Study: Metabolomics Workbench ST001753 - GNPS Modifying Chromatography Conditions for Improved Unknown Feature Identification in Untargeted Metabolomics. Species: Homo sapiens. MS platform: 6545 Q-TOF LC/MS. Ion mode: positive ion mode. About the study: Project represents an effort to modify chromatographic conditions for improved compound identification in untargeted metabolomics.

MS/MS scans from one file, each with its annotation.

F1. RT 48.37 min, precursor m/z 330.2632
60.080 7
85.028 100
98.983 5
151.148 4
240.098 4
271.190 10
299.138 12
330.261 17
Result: Lipid: CAR 11:0 (C18H35NO4, [M+H]+).
Peaks: 60.080 C3H10N+ | 85.028 C4H5O2+ | 271.190 C15H27O4+ (loss of C3H9N) | 330.261 precursor

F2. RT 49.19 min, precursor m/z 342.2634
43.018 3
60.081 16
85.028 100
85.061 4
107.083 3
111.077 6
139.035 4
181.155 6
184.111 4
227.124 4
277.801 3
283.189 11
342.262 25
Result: acylcarnitine; CAR 12:1; C19H35NO4; [M+H]+.
Peaks: 60.081 C3H10N+ | 85.028 C4H5O2+ | 184.111 C13H14N+ | 283.189 C16H27O4+ (loss of C3H9N) | 342.262 precursor

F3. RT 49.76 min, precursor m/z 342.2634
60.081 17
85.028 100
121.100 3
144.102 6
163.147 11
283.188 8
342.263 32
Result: [M+H]+ of CAR 12:1, C19H35NO4 (rule-based lipid annotation). Double-bond position and branching are not determined.
Peaks: 60.081 C3H10N+ | 85.028 C4H5O2+ | 144.102 C7H14NO2+ | 163.147 C12H19+ | 342.263 precursor

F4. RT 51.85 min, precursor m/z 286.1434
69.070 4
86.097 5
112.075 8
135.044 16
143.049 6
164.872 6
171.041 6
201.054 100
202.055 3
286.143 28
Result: [M+H]+ of Piperine (C17H19NO3); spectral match. N1(C(=O)C=CC=Cc2ccc3c(c2)OCO3)CCCCC1.
Peaks: 69.070 C5H9+ | 86.097 C5H12N+ (*N1CCCCC1) | 112.075 C6H10NO+ (*C(=O)N1CCCCC1) | 135.044 C8H7O2+ | 143.049 C10H7O+ | 201.054 C12H9O3+ (*C(=O)C=CC=Cc1ccc2c(c1)OCO2) | 286.143 precursor

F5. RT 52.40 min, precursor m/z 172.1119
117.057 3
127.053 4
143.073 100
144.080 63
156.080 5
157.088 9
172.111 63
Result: C12H14N+; most likely C12H13N as [M+H]+. No structure assigned. (p = 0.95).
Structure candidates for C12H13N [M+H]+, most likely first: CCc1c[nH]cc1-c1ccccc1 (in silico) (0.15) | N-ethylnaphthalen-1-amine, CCNc1cccc2ccccc12 (0.14) | N-ethylnaphthalen-2-amine, CCNc1ccc2ccccc2c1 (0.09) | not listed (0.62)
Peaks: 143.073 C10H9N+• | 144.080 C10H10N+ (loss of C2H4) | 156.080 C11H10N+ (loss of CH4) | 172.111 precursor

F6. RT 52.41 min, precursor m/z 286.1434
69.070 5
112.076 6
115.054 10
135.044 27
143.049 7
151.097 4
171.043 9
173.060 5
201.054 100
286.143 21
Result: Neutral formula C17H19NO3 ([M+H]+); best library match Piperine, SMILES O=C(C=CC=Cc1ccc2c(c1)OCO2)N1CCCCC1.
Peaks: 69.070 C5H9+ | 112.076 C6H10NO+ (*C(=O)N1CCCCC1) | 115.054 C9H7+ | 135.044 C8H7O2+ | 143.049 C10H7O+ | 171.043 C11H7O2+ | 173.060 C11H9O2+ (*C=CC=Cc1ccc2c(c1)OCO2) | 201.054 C12H9O3+ (*C(=O)C=CC=Cc1ccc2c(c1)OCO2) | 286.143 precursor

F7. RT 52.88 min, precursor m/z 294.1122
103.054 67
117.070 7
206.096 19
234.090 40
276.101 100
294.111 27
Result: Level 2: oxaprozin | C18H15NO3 | [M+H]+ | O=C(O)CCc1nc(-c2ccccc2)c(-c2ccccc2)o1.
Peaks: 103.054 C8H7+ | 117.070 C9H9+ | 206.096 C15H12N+ (loss of C3H4O3) | 234.090 C16H12NO+ (*Cc1nc(-c2ccccc2)c(-c2ccccc2)o1) | 276.101 C18H14NO2+ (loss of H2O) | 294.111 precursor

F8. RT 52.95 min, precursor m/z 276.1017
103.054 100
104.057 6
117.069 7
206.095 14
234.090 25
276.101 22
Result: C18H15NO3, seen as [M+H-H2O]+; assigned to oxaprozin, O=C(O)CCc1nc(-c2ccccc2)c(-c2ccccc2)o1. Likely class: Azoles. (p = 0.91).
Structure candidates for C18H15NO3 [M+H-H2O]+, most likely first: oxaprozin, O=C(O)CCc1nc(-c2ccccc2)c(-c2ccccc2)o1 (0.91) | not listed (0.09)
Peaks: 103.054 C8H7+ | 117.069 C9H9+ | 206.095 C15H12N+ (loss of C3H2O2) | 234.090 C16H12NO+ (loss of C2H2O) | 276.101 precursor

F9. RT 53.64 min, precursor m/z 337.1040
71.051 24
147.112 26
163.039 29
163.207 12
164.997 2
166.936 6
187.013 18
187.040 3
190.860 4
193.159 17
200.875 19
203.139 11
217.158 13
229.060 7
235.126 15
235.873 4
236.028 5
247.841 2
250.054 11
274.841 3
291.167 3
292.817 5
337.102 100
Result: Not annotated.

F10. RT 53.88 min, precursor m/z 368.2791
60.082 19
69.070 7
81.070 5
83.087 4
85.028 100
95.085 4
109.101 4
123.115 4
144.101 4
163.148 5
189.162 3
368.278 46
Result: CAR 14:2, C21H37NO4, [M+H]+; acylcarnitine by its class-specific fragments.
Peaks: 60.082 C3H10N+ | 69.070 C5H9+ | 81.070 C6H9+ | 85.028 C4H5O2+ | 109.101 C8H13+ | 163.148 C12H19+ | 368.278 precursor

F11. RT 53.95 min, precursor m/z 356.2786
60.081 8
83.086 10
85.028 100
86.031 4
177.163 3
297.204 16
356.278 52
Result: [M+H]+ of CAR 13:1, C20H37NO4 (rule-based lipid annotation).
Peaks: 60.081 C3H10N+ | 83.086 C6H11+ | 85.028 C4H5O2+ | 297.204 C17H29O4+ (loss of C3H9N) | 356.278 precursor

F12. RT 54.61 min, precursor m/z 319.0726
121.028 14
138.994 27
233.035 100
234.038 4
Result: C17H15ClO4, seen as [M+H]+; assigned to Fenofibric acid, CC(C)(Oc1ccc(C(=O)c2ccc(Cl)cc2)cc1)C(=O)O. Likely class: Benzene and substituted derivatives. (p = 0.97).
Structure candidates for C17H15ClO4 [M+H]+, most likely first: Fenofibric acid, CC(C)(Oc1ccc(C(=O)c2ccc(Cl)cc2)cc1)C(=O)O (0.97) | not listed (0.03)
Peaks: 121.028 C7H5O2+ | 138.994 C7H4ClO+ (*C(=O)c1ccc(Cl)cc1) | 233.035 C13H10ClO2+ (*Oc1ccc(C(=O)c2ccc(Cl)cc2)cc1)

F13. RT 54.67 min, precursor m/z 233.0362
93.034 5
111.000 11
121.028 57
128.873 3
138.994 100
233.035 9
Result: C13H10ClO2+; most likely C13H9ClO2 as [M+H]+. No structure assigned. Likely class: Benzene and substituted derivatives. (p = 0.99).
Structure candidates for C13H9ClO2 [M+H]+, most likely first: 4-Chloro-4'-hydroxybenzophenone, O=C(c1ccc(O)cc1)c1ccc(Cl)cc1 (0.07) | (4-chlorophenyl)-(2-hydroxyphenyl)methanone, O=C(c1ccc(Cl)cc1)c1ccccc1O (0.04) | not listed (0.89)
Peaks: 93.034 C6H5O+ | 111.000 C6H4Cl+ | 121.028 C7H5O2+ | 138.994 C7H4ClO+ (loss of C6H6O) | 233.035 precursor

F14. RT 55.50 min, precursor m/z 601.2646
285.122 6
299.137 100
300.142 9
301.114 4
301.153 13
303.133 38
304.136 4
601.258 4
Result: Composition C33H37N4O7+; not identified further. (p = 0.95).
Peaks: 285.122 C16H17N2O3+ | 299.137 C17H19N2O3+ | 301.114 C11H17N4O6+ | 301.153 C17H21N2O3+ | 303.133 C16H19N2O4+ | 601.258 precursor

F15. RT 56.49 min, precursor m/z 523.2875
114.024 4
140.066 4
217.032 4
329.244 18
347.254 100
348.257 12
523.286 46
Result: C26H44NaO9+; most likely C26H44O9 as [M+Na]+. No structure assigned. (p = 0.97).
Peaks: 217.032 C6H10NaO7+ | 329.244 C20H34NaO2+ | 347.254 C20H36NaO3+ | 523.286 precursor

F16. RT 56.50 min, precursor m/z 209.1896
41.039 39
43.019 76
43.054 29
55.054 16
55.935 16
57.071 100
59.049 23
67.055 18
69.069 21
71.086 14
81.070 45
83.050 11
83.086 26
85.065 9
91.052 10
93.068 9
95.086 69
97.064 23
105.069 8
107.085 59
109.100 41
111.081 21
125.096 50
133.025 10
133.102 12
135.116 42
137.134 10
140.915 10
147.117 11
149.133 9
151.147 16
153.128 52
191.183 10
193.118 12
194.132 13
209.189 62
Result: Composition C14H25O+; not identified further. (p = 1.00).
Structure candidates for C14H26O2 [M+H-H2O]+, most likely first: 2,4,7,9-Tetramethyl-5-decyne-4,7-diol, CC(C)CC(C)(O)C#CC(C)(O)CC(C)C (0.22) | not listed (0.78)
Peaks: 41.039 C3H5+ | 43.019 C2H3O+ | 43.054 C3H7+ | 55.054 C4H7+ | 57.071 C4H9+ | 59.049 C3H7O+ | 67.055 C5H7+ | 69.069 C5H9+ | 71.086 C5H11+ | 81.070 C6H9+ | 83.050 C5H7O+ | 83.086 C6H11+ | 85.065 C5H9O+ | 97.064 C6H9O+ | 107.085 C8H11+ | 109.100 C8H13+ | 111.081 C7H11O+ (loss of C7H14) | 125.096 C8H13O+ (loss of C6H12) | 135.116 C10H15+ (loss of C4H10O) | 147.117 C11H15+ (loss of C3H10O) | 149.133 C11H17+ (loss of C3H8O) | 151.147 C11H19+ (loss of C3H6O) | 153.128 C10H17O+ (loss of C4H8) | 209.189 precursor

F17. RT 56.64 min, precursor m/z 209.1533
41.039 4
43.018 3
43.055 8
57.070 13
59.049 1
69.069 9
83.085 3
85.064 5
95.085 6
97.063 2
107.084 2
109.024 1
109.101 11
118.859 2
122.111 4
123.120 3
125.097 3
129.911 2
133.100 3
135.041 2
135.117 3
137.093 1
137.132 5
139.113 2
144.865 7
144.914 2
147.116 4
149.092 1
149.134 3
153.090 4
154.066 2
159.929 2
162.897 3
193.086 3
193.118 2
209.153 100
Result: Composition C13H21O2+; not identified further. (p = 0.97).
Peaks: 41.039 C3H5+ | 43.018 C2H3O+ | 43.055 C3H7+ | 57.070 C4H9+ | 59.049 C3H7O+ | 69.069 C5H9+ | 83.085 C6H11+ | 95.085 C7H11+ | 109.101 C8H13+ | 125.097 C8H13O+ (loss of C5H8O) | 133.100 C10H13+ (loss of C3H8O2) | 135.117 C10H15+ (loss of C3H6O2) | 137.132 C10H17+ (loss of C3H4O2) | 147.116 C11H15+ (loss of C2H6O2) | 209.153 precursor

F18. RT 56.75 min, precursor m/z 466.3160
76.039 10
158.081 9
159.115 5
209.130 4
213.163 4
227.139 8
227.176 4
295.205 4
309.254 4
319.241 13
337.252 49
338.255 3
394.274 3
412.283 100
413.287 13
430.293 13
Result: Level 2: glycocholic acid | C26H43NO6 | [M+H]+ | N(CC(=O)O)C(=O)CCC(C)C1CCC2C3C(O)CC4CC(O)CCC4(C)C3CC(O)C12C.
Peaks: 76.039 C2H6NO2+ | 158.081 C7H12NO3+ (*C(C)CCC(=O)NCC(=O)O) | 213.163 C16H21+ | 319.241 C24H31+ | 337.252 C24H33O+ | 412.283 C26H38NO3+ (loss of 3 H2O) | 430.293 C26H40NO4+ (loss of 2 H2O)
